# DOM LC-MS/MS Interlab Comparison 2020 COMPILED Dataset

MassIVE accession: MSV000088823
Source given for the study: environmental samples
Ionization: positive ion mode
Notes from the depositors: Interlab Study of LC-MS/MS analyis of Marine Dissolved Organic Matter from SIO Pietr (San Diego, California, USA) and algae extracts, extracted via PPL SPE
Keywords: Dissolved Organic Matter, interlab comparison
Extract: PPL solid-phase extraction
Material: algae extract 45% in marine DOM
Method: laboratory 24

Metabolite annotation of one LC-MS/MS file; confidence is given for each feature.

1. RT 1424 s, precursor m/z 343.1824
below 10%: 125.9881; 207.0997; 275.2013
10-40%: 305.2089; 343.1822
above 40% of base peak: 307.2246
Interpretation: No confident match or formula.

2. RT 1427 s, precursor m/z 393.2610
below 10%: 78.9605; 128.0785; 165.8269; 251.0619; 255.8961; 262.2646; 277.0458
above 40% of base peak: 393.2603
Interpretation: Unassigned.

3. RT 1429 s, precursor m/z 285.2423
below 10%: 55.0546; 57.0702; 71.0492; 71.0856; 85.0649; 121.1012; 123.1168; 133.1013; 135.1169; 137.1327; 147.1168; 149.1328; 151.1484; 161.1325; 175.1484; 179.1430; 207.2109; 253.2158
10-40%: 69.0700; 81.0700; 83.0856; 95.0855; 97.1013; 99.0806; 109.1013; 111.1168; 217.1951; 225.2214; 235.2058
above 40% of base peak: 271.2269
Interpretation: C17H33O3+; most likely C17H32O3 as [M+H]+. No structure assigned. Estimated probability 0.91.
Structure candidates for C17H32O3 [M+H]+, most likely first: methyl 12-oxohexadecanoate, CCCCC(=O)CCCCCCCCCCC(=O)OC (0.10) | methyl 11-oxohexadecanoate, CCCCCC(=O)CCCCCCCCCC(=O)OC (0.03) | something else (0.87)
Assigned peaks: 271.2269 = C16H31O3+ (CH2 lost) | 253.2158 = C16H29O2+ (CH4O lost) | 235.2058 = C16H27O+ (CH6O2 lost) | 225.2214 = C15H29O+ (C2H4O2 lost) | 217.1951 = C16H25+ (CH8O3 lost) | 207.2109 = C15H27+ (C2H6O3 lost) | 151.1484 = C11H19+ | 149.1328 = C11H17+ | 147.1168 = C11H15+ | 137.1327 = C10H17+ | 135.1169 = C10H15+ | 133.1013 = C10H13+ | 123.1168 = C9H15+ | 121.1012 = C9H13+ | 111.1168 = C8H15+ | 109.1013 = C8H13+ | 99.0806 = C6H11O+ | 97.1013 = C7H13+ | 95.0855 = C7H11+ | 85.0649 = C5H9O+ | 83.0856 = C6H11+ | 81.0700 = C6H9+ | 71.0856 = C5H11+ | 71.0492 = C4H7O+ | 69.0700 = C5H9+ | 57.0702 = C4H9+ | 55.0546 = C4H7+
